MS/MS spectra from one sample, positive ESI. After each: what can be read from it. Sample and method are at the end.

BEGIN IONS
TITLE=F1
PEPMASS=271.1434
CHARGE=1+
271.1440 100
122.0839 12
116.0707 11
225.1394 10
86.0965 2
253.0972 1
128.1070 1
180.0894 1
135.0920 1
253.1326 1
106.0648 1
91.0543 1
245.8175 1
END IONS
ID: Likely formula C16H18N2O2 ([M+H]+, ion C16H19N2O2+). Elutes at 425 s.
Peak assignments: 86.0965: C5H12N+ | 91.0543: C7H7+ | 106.0648: C7H8N+ | 116.0707: C5H10NO2+ | 122.0839: C7H10N2+• | 128.1070: C7H14NO+ | 135.0920: C8H11N2+ | 225.1394: C15H17N2+ | 253.1326: C16H17N2O+ | 271.1440: C16H19N2O2+ precursor

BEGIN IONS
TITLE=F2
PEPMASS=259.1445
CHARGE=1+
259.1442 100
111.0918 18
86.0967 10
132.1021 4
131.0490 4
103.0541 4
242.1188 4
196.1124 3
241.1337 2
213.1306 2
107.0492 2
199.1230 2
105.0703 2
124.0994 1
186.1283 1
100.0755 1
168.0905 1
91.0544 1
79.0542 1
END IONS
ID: Likely formula C15H18N2O2 ([M+H]+, ion C15H19N2O2+). Elutes at 410 s.
Peak assignments: 86.0967: C5H12N+ | 100.0755: C5H10NO+ | 103.0541: C8H7+ | 105.0703: C8H9+ | 107.0492: C7H7O+ | 111.0918: C6H11N2+ | 131.0490: C9H7O+ | 132.1021: C6H14NO2+ | 186.1283: C13H16N+ | 196.1124: C14H14N+ | 199.1230: C13H15N2+ | 241.1337: C15H17N2O+ | 242.1188: C15H16NO2+ | 259.1442: C15H19N2O2+ precursor
Ranked candidates for C15H18N2O2 [M+H]+: 3-phenyl-2-(3,4,5-trimethylpyrazol-1-yl)propanoic acid, Cc1nn(C(Cc2ccccc2)C(=O)O)c(C)c1C, p=0.16 | something else, p=0.84

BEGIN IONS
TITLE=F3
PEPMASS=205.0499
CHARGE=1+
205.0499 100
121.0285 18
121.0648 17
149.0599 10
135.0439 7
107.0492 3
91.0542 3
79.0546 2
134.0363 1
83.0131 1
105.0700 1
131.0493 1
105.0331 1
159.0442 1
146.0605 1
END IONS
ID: Likely formula C11H8O4 ([M+H]+, ion C11H9O4+). Elutes at 415 s.
Peak assignments: 83.0131: C4H3O2+ | 91.0542: C7H7+ | 105.0700: C8H9+ | 107.0492: C7H7O+ | 121.0285: C7H5O2+ | 121.0648: C8H9O+ | 135.0439: C8H7O2+ | 149.0599: C9H9O2+ | 205.0499: C11H9O4+ precursor
Ranked candidates for C11H8O4 [M+H]+: 3-hydroxy-2-(4-hydroxyphenyl)pyran-4-one, O=c1ccoc(-c2ccc(O)cc2)c1O, p=0.05 | 6-[(E)-2-(furan-2-yl)ethenyl]-4-hydroxypyran-2-one, O=c1cc(O)cc(C=Cc2ccco2)o1, p=0.05 | something else, p=0.90

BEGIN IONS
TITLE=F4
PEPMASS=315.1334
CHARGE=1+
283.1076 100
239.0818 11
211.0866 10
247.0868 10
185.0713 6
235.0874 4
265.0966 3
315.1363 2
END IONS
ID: Likely formula C17H18N2O4 ([M+H]+, ion C17H19N2O4+). Class: Harmala alkaloids. Elutes at 433 s.
Peak assignments: 185.0713: C11H9N2O+ | 211.0866: C13H11N2O+ | 235.0874: C15H11N2O+ | 239.0818: C14H11N2O2+ | 247.0868: C16H11N2O+ | 283.1076: C16H15N2O3+ | 315.1363: C17H19N2O4+ precursor
Ranked candidates for C17H18N2O4 [M+H]+: COC(CC(=O)c1nccc2c1[nH]c1ccccc12)C(O)CO (in silico), p=0.18 | something else, p=0.82

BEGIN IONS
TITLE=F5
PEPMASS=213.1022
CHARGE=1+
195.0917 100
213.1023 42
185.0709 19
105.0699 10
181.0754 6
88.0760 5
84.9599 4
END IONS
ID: Likely formula C13H12N2O ([M+H]+, ion C13H13N2O+). Elutes at 412 s.
Peak assignments: 105.0699: C8H9+ | 181.0754: C12H9N2+ | 185.0709: C11H9N2O+ | 195.0917: C13H11N2+ | 213.1023: C13H13N2O+ precursor
Ranked candidates for C13H12N2O [M+H]+: Cordysinin C, CC(O)c1nccc2c1[nH]c1ccccc12, p=0.14 | 2-(9H-beta-Carbolin-1-yl)ethanol, OCCc1nccc2c1[nH]c1ccccc12, p=0.06 | 1-(1H-perimidin-2-yl)ethanol, CC(O)C1=Nc2cccc3cccc(c23)N1, p=0.04 | 1-(9H-pyrido[3,4-b]indol-3-yl)ethanol, CC(O)c1cc2c(cn1)[nH]c1ccccc12, p=0.03 | something else, p=0.73

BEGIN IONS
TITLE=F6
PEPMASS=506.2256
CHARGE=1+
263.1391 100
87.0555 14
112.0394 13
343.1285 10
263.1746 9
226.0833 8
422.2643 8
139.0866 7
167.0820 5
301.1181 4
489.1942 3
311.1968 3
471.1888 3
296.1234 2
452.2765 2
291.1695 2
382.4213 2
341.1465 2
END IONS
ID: Likely formula C23H31N5O8 ([M+H]+, ion C23H32N5O8+). Elutes at 427 s.
Peak assignments: 87.0555: C3H7N2O+ | 112.0394: C5H6NO2+ | 139.0866: C7H11N2O+ | 167.0820: C8H11N2O2+ | 226.0833: C9H12N3O4+ | 263.1391: C14H19N2O3+ | 343.1285: C18H19N2O5+
Ranked candidates for C23H31N5O8 [M+H]+: CC(=O)NC(CO)C(=O)NC(CC(N)=O)C(=O)N1CCCC1C(=O)NC(Cc1ccccc1)C(=O)O (in silico), p=0.16 | something else, p=0.84

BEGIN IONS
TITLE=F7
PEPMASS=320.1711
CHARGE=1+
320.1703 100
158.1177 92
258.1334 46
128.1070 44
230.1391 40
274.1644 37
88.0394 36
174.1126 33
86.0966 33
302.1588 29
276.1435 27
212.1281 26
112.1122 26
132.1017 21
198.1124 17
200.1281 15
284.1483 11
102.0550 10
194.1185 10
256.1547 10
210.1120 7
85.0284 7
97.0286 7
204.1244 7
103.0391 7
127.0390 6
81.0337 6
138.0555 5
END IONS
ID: Composition C14H26NO7+; not identified further. Elutes at 437 s.
Peak assignments: 81.0337: C5H5O+ | 85.0284: C4H5O2+ | 86.0966: C5H12N+ | 88.0394: C3H6NO2+ | 97.0286: C5H5O2+ | 102.0550: C4H8NO2+ | 103.0391: C4H7O3+ | 112.1122: C7H14N+ | 127.0390: C6H7O3+ | 128.1070: C7H14NO+ | 132.1017: C6H14NO2+ | 138.0555: C7H8NO2+ | 158.1177: C8H16NO2+ | 174.1126: C8H16NO3+ | 194.1185: C11H16NO2+ | 198.1124: C10H16NO3+ | 200.1281: C10H18NO3+ | 204.1244: C9H18NO4+ | 210.1120: C11H16NO3+ | 212.1281: C11H18NO3+ | 230.1391: C11H20NO4+ | 256.1547: C13H22NO4+ | 258.1334: C12H20NO5+ | 274.1644: C13H24NO5+ | 276.1435: C12H22NO6+ | 284.1483: C14H22NO5+ | 302.1588: C14H24NO6+ | 320.1703: C14H26NO7+ precursor

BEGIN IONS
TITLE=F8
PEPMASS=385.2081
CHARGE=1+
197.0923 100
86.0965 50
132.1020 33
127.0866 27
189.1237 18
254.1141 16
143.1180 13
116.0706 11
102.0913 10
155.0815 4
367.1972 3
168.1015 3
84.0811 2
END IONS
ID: Likely formula C17H28N4O6 ([M+H]+, ion C17H29N4O6+). Elutes at 415 s.
Peak assignments: 86.0965: C5H12N+ | 102.0913: C5H12NO+ | 116.0706: C5H10NO2+ | 127.0866: C6H11N2O+ | 132.1020: C6H14NO2+ | 143.1180: C7H15N2O+ | 155.0815: C7H11N2O2+ | 189.1237: C8H17N2O3+ | 197.0923: C9H13N2O3+ | 254.1141: C11H16N3O4+

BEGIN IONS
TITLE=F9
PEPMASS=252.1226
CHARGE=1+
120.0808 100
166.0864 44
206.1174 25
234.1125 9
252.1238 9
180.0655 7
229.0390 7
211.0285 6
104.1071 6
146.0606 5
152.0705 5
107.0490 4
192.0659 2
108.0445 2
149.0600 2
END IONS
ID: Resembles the [M+H]+ spectrum of 3-hydroxypentanoyl phenylalanine (CCC(O)CC(=O)NC(Cc1ccccc1)C(=O)O, m/z 266.1387); the precursor differs by -CH2. (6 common, 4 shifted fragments) Likely C13H17NO4, observed as [M+H]+. Suggests one CH2 fewer (demethylated form or lower homolog). The scaffold is a hypothesis. Elutes at 421 s.
Peak assignments: 107.0490: C7H7O+ | 120.0808: C8H10N+ | 146.0606: C9H8NO+ | 149.0600: C9H9O2+ | 166.0864: C9H12NO2+ | 192.0659: C10H10NO3+ | 206.1174: C12H16NO2+ | 234.1125: C13H16NO3+ | 252.1238: C13H18NO4+ precursor

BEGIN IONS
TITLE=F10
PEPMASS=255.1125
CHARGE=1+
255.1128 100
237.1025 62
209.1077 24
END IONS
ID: Likely formula C15H14N2O2 ([M+H]+, ion C15H15N2O2+). Elutes at 435 s.
Peak assignments: 209.1077: C14H13N2+ | 237.1025: C15H13N2O+ | 255.1128: C15H15N2O2+ precursor
Ranked candidates for C15H14N2O2 [M+H]+: 1,2,3-trimethylpyrido[1,2-a]benzimidazole-4-carboxylic acid, Cc1c(C)c(C)n2c(nc3ccccc32)c1C(=O)O, p=0.08 | 3-(2-methyl-9H-pyrido[3,4-b]indol-2-ium-1-yl)propanoate, Cn1ccc2c3ccccc3nc-2c1CCC(=O)O, p=0.04 | something else, p=0.88

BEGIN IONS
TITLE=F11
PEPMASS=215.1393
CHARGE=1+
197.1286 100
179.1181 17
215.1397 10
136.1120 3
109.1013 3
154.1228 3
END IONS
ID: [M+H]+, C10H18N2O3, CC1NC(=O)NC1CCCCCC(=O)O, Dethiobiotin [level 2]. Elutes at 410 s.
Peak assignments: 109.1013: C8H13+ | 136.1120: C9H14N+ | 154.1228: C9H16NO+ | 179.1181: C10H15N2O+ | 197.1286: C10H17N2O2+ | 215.1397: C10H19N2O3+ precursor

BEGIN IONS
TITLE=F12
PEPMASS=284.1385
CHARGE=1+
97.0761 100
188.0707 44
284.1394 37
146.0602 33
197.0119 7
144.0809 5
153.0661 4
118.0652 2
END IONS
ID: Composition C16H18N3O2+; not identified further. Elutes at 412 s.
Peak assignments: 97.0761: C5H9N2+ | 144.0809: C10H10N+ | 146.0602: C9H8NO+ | 153.0661: C7H9N2O2+ | 188.0707: C11H10NO2+ | 284.1394: C16H18N3O2+ precursor

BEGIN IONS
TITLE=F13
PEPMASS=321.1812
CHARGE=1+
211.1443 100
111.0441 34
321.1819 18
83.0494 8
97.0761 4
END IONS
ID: Likely formula C17H24N2O4 ([M+H]+, ion C17H25N2O4+). Elutes at 411 s.
Peak assignments: 83.0494: C5H7O+ | 97.0761: C5H9N2+ | 111.0441: C6H7O2+ | 211.1443: C11H19N2O2+ | 321.1819: C17H25N2O4+ precursor
Ranked candidates for C17H24N2O4 [M+H]+: CC(C)(C)c1cc(CC2(NCc3ccc(CO)o3)COC2)no1, p=0.22 | CC(C)Cc1cc(CC2(NCc3ccc(CO)o3)COC2)no1, p=0.12 | CC1(C)C(Cc2cc(CO)on2)CC1NCc1ccc(CO)o1, p=0.08 | something else, p=0.58

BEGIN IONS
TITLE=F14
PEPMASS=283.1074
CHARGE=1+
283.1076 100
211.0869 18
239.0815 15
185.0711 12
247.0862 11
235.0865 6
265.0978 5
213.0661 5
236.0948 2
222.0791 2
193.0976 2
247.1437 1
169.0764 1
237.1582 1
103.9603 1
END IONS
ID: Composition C16H15N2O3+; not identified further. Elutes at 435 s.
Peak assignments: 169.0764: C11H9N2+ | 185.0711: C11H9N2O+ | 211.0869: C13H11N2O+ | 213.0661: C12H9N2O2+ | 235.0865: C15H11N2O+ | 236.0948: C15H12N2O+• | 239.0815: C14H11N2O2+ | 247.0862: C16H11N2O+ | 265.0978: C16H13N2O2+ | 283.1076: C16H15N2O3+ precursor

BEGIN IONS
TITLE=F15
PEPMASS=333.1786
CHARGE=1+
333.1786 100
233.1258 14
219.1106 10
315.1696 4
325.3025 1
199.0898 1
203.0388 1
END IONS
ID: Composition C16H26N2NaO4+; not identified further. Elutes at 420 s.
Peak assignments: 219.1106: C10H16N2NaO2+ | 233.1258: C11H18N2NaO2+ | 315.1696: C16H24N2NaO3+ | 333.1786: C16H26N2NaO4+ precursor
Ranked candidates for C16H26N2O4 [M+Na]+: CCC(C)C(NC(=O)OC(C)(C)C)C(=O)NCc1ccco1, p=0.16 | something else, p=0.84

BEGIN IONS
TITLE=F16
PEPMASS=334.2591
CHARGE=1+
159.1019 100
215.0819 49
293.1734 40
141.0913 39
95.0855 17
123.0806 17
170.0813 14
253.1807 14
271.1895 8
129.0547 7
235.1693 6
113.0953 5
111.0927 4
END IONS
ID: Composition C17H36NO5+; not identified further. Elutes at 433 s.
Peak assignments: 95.0855: C7H11+ | 113.0953: C7H13O+ | 123.0806: C8H11O+ | 129.0547: C6H9O3+ | 141.0913: C8H13O2+ | 159.1019: C8H15O3+ | 170.0813: C8H12NO3+ | 235.1693: C15H23O2+ | 253.1807: C15H25O3+ | 271.1895: C15H27O4+

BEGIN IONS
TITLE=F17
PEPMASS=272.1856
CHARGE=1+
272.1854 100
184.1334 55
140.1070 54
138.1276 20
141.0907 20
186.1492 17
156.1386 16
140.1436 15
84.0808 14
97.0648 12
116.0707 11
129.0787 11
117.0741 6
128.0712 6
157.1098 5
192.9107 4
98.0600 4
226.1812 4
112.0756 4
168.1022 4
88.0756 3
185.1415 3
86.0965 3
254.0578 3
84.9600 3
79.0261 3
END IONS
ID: C14H26NO4+ fits the precursor and fragments; [M+H]+ of C14H25NO4. Structure not assigned. Elutes at 429 s.
Peak assignments: 84.0808: C5H10N+ | 86.0965: C5H12N+ | 88.0756: C4H10NO+ | 97.0648: C6H9O+ | 98.0600: C5H8NO+ | 112.0756: C6H10NO+ | 116.0707: C5H10NO2+ | 128.0712: C6H10NO2+ | 138.1276: C9H16N+ | 140.1070: C8H14NO+ | 140.1436: C9H18N+ | 141.0907: C8H13O2+ | 156.1386: C9H18NO+ | 168.1022: C9H14NO2+ | 184.1334: C10H18NO2+ | 186.1492: C10H20NO2+ | 226.1812: C13H24NO2+ | 272.1854: C14H26NO4+ precursor

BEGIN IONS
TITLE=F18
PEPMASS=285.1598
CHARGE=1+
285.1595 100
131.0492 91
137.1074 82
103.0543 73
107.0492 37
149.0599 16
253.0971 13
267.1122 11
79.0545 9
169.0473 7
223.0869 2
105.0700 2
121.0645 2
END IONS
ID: Composition C17H21N2O2+; not identified further. Elutes at 426 s.
Peak assignments: 79.0545: C6H7+ | 103.0543: C8H7+ | 107.0492: C7H7O+ | 131.0492: C9H7O+ | 137.1074: C8H13N2+ | 149.0599: C9H9O2+ | 285.1595: C17H21N2O2+ precursor

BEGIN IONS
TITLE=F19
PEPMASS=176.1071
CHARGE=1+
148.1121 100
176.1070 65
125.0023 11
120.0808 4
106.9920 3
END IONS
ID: Composition C11H14NO+; not identified further. Elutes at 414 s.
Peak assignments: 120.0808: C8H10N+ | 148.1121: C10H14N+ | 176.1070: C11H14NO+ precursor

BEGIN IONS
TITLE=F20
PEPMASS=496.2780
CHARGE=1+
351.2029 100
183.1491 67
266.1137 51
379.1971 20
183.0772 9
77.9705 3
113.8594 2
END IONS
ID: Likely formula C23H37N5O7 ([M+H]+, ion C23H38N5O7+). Class: Polypeptides. Elutes at 431 s.
Peak assignments: 183.0772: C8H11N2O3+ | 183.1491: C10H19N2O+ | 266.1137: C12H16N3O4+ | 351.2029: C17H27N4O4+ | 379.1971: C18H27N4O5+
Ranked candidates for C23H37N5O7 [M+H]+: CCC(C)C(NC(=O)C1CCCN1C(=O)CNC(=O)C1CCC(=O)N1)C(=O)NC(C(=O)O)C(C)C (in silico), p=0.15 | CC(C)CC(NC(=O)C1CCCN1C(=O)CNC(=O)C1CCC(=O)N1)C(=O)NC(C(=O)O)C(C)C (in silico), p=0.04 | something else, p=0.81

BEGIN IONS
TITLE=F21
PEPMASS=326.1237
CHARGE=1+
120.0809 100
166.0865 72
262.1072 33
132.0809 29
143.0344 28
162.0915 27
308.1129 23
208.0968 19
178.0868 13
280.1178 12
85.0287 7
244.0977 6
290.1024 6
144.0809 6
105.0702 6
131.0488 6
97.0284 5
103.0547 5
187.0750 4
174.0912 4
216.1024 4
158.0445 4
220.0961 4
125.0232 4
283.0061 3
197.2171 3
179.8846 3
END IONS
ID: Likely formula C15H19NO7 ([M+H]+, ion C15H20NO7+). Elutes at 434 s.
Peak assignments: 85.0287: C4H5O2+ | 97.0284: C5H5O2+ | 103.0547: C8H7+ | 105.0702: C8H9+ | 120.0809: C8H10N+ | 131.0488: C9H7O+ | 132.0809: C9H10N+ | 143.0344: C6H7O4+ | 144.0809: C10H10N+ | 162.0915: C10H12NO+ | 166.0865: C9H12NO2+ | 174.0912: C11H12NO+ | 178.0868: C10H12NO2+ | 187.0750: C12H11O2+ | 208.0968: C11H14NO3+ | 216.1024: C13H14NO2+ | 244.0977: C14H14NO3+ | 262.1072: C14H16NO4+ | 280.1178: C14H18NO5+ | 290.1024: C15H16NO5+ | 308.1129: C15H18NO6+

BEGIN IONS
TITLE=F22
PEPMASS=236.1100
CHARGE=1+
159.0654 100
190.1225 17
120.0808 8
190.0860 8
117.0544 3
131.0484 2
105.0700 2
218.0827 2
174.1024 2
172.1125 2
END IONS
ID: No annotation. Elutes at 421 s.

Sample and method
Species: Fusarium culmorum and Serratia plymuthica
Acquired on: Q-Exactive
Preparation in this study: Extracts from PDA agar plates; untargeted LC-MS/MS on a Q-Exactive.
Medium: PDA agar
Treatment: co-culture interaction zone
Title: Fusarium - Serratia Interaction
